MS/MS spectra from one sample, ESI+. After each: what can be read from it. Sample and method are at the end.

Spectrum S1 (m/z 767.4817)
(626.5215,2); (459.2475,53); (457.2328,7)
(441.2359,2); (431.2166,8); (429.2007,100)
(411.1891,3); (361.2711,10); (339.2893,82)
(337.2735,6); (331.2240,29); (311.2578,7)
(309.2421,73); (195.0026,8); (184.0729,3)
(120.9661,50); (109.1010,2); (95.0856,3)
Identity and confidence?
Fragment formulas: 429.2007 C19H35NaO7P+, 339.2893 C21H39O3+, 309.2421 C19H33O3+. C40H73NaO10P+; most likely C40H73O10P as [M+Na]+. No structure assigned. Likely class: Glycerophospholipids. RT 2492 s.

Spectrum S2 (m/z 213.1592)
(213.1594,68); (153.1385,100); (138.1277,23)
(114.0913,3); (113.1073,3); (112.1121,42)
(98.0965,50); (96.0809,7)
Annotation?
Composition C11H21N2O2+; not identified further. RT 2496 s.

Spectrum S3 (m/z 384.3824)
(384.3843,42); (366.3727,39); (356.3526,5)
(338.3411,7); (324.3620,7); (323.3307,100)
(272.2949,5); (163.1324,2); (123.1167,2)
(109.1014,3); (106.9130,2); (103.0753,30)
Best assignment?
Main product ions: 366.3727 C24H48NO+, 338.3411 C22H44NO+, 324.3620 C22H46N+, 323.3307 C22H43O+, 272.2949 C17H38NO+, 103.0753 C5H11O2+. C24H50NO2+; most likely C24H49NO2 as [M+H]+. No structure assigned. RT 2500 s.
Structure candidates for C24H49NO2 [M+H]+, most likely first: NAE 22:0, CCCCCCCCCCCCCCCCCCCCCC(=O)NCCO, p=0.16; none of these, p=0.84

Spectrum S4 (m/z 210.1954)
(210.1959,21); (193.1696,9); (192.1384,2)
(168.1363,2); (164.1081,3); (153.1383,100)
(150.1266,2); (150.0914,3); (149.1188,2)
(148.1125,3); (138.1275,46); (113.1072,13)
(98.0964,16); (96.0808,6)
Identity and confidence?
Fragments: 193.1696 C12H21N2+, 153.1383 C9H17N2+, 138.1275 C9H16N+, 113.1072 C6H13N2+, 98.0964 C6H12N+, 96.0808 C6H10N+. C12H24N3+; most likely C12H23N3 as [M+H]+. No structure assigned. RT 2519 s.

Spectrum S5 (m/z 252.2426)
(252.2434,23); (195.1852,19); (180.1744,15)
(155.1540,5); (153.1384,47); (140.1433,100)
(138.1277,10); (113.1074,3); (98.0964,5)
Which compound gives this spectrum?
Fragment formulas: 195.1852 C12H23N2+, 153.1384 C9H17N2+, 140.1433 C9H18N+. C15H30N3+; most likely C15H29N3 as [M+H]+. No structure assigned. RT 2526 s.

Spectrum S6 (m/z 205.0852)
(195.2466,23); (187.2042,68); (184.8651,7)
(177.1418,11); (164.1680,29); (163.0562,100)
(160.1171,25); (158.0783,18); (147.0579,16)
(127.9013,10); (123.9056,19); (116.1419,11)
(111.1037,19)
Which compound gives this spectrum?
Not annotated. RT 2528 s.

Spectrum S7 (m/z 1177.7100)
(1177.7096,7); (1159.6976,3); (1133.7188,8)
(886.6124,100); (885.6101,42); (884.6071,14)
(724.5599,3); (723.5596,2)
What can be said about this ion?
No confident match or formula. RT 2541 s.

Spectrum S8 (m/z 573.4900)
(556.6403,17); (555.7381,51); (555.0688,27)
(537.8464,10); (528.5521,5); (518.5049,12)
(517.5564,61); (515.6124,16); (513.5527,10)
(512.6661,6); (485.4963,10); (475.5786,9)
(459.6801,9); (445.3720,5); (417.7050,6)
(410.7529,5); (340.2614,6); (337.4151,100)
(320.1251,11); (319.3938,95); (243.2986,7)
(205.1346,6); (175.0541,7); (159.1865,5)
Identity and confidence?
Unknown. RT 2551 s.

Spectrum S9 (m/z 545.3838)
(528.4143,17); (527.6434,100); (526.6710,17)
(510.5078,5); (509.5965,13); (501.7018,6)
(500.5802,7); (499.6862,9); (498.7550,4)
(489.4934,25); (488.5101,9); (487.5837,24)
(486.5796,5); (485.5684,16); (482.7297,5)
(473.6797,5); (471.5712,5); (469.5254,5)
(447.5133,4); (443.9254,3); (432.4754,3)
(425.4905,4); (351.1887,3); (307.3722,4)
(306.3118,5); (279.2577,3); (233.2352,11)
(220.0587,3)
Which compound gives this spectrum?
Unassigned. RT 2558 s.

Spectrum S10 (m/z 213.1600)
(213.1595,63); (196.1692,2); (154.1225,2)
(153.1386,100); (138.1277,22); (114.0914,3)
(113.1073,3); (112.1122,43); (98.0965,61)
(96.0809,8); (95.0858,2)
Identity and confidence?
Main product ions: 153.1386 C9H17N2+, 138.1277 C9H16N+, 112.1122 C7H14N+, 98.0965 C6H12N+, 96.0809 C6H10N+. C11H21N2O2+; most likely C11H20N2O2 as [M+H]+. No structure assigned. RT 2558 s.

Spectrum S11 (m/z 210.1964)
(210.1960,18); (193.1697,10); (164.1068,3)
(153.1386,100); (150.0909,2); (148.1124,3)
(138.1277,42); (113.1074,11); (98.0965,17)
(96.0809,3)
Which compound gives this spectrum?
Assigned ions: 193.1697 C12H21N2+, 153.1386 C9H17N2+, 138.1277 C9H16N+, 113.1074 C6H13N2+, 98.0965 C6H12N+. C12H24N3+; most likely C12H23N3 as [M+H]+. No structure assigned. RT 2582 s.

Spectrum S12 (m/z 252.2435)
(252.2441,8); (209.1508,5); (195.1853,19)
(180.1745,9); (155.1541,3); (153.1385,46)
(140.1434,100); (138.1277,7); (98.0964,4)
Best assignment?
Assigned ions: 195.1853 C12H23N2+, 180.1745 C12H22N+, 153.1385 C9H17N2+, 140.1434 C9H18N+, 138.1277 C9H16N+, 98.0964 C6H12N+. C15H30N3+; most likely C15H29N3 as [M+H]+. No structure assigned. RT 2589 s.

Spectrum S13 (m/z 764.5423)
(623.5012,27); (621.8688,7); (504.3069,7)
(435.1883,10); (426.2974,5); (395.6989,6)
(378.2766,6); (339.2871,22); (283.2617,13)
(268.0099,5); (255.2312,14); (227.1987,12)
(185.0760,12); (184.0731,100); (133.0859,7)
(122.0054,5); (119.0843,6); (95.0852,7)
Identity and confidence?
Peaks explained: 623.5012 C34H72O7P+, 255.2312 C16H31O2+, 184.0731 C5H15NO4P+. [M+H]+ of PS 34:0, C40H78NO10P. RT 2594 s.

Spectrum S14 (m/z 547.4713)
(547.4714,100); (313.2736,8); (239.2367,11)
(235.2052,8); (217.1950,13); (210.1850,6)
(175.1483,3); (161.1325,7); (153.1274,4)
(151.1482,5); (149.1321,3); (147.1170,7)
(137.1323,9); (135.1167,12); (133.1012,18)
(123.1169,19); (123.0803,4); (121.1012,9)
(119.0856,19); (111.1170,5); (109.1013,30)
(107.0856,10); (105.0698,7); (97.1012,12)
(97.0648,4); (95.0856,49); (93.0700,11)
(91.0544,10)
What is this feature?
Fragment formulas: 217.1950 C16H25+, 133.1012 C10H13+, 123.1169 C9H15+, 119.0856 C9H11+, 109.1013 C8H13+, 95.0856 C7H11+. Composition C35H63O4+; not identified further. Likely class: Glycerolipids. RT 2602 s.

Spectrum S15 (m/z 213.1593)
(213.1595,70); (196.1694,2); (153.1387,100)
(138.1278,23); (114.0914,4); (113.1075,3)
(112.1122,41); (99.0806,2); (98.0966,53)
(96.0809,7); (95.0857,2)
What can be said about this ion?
Fragments: 153.1387 C9H17N2+, 138.1278 C9H16N+, 112.1122 C7H14N+, 98.0966 C6H12N+. C11H21N2O2+; most likely C11H20N2O2 as [M+H]+. No structure assigned. RT 2623 s.

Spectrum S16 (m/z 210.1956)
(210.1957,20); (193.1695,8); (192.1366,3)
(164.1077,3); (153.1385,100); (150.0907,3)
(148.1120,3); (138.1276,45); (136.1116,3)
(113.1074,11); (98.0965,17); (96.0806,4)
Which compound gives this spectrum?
Peaks explained: 193.1695 C12H21N2+, 153.1385 C9H17N2+, 138.1276 C9H16N+, 113.1074 C6H13N2+, 98.0965 C6H12N+. C12H24N3+; most likely C12H23N3 as [M+H]+. No structure assigned. RT 2643 s.

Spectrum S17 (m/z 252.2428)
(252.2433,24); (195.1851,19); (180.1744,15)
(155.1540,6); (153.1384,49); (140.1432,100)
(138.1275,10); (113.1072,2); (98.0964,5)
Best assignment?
Fragments: 195.1851 C12H23N2+, 180.1744 C12H22N+, 155.1540 C9H19N2+, 153.1384 C9H17N2+, 140.1432 C9H18N+, 138.1275 C9H16N+. C15H30N3+; most likely C15H29N3 as [M+H]+. No structure assigned. RT 2649 s.

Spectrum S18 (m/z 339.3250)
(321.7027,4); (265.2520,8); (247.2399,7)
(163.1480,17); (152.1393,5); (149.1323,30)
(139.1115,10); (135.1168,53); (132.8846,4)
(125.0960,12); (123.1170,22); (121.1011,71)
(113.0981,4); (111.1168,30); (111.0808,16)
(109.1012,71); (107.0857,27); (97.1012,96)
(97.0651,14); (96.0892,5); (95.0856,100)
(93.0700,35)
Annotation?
Peaks explained: 135.1168 C10H15+, 121.1011 C9H13+, 109.1012 C8H13+, 97.1012 C7H13+, 95.0856 C7H11+, 93.0700 C7H9+. Composition C22H43O2+; not identified further. RT 2652 s.

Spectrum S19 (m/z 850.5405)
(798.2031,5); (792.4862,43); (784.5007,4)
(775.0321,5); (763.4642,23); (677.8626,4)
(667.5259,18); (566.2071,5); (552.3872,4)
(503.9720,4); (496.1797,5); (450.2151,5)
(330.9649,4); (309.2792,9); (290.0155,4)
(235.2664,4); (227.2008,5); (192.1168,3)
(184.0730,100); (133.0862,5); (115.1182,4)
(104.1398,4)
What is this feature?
Assigned ions: 309.2792 C20H37O2+, 227.2008 C14H27O2+, 184.0730 C5H15NO4P+. Level 3: PC 42:12 | C50H76NO8P | [M+H]+. Only the total of carbons and double bonds is known. RT 2652 s.

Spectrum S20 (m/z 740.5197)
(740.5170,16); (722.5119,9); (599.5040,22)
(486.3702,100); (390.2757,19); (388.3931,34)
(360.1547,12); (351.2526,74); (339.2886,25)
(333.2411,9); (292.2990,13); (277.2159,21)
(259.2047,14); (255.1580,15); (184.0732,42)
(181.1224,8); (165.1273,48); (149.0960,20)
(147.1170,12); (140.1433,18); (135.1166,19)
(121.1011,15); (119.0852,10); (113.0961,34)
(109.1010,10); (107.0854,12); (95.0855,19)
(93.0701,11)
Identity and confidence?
Assigned ions: 486.3702 C27H53NO4P+, 351.2526 C21H35O4+, 184.0732 C5H15NO4P+, 165.1273 C11H17O+. Composition C41H75NO8P+; not identified further. RT 2666 s.

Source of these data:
Sample origin: Homo sapiens
Acquired on: LTQ Orbitrap Velos
Preparation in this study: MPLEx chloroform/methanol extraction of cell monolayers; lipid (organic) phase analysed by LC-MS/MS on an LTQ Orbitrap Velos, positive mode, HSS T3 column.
Material: primary human airway epithelial cells
Time: 0 h
Method: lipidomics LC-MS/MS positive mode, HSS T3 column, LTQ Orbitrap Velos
Treatment: icMERS-CoV infection
Study: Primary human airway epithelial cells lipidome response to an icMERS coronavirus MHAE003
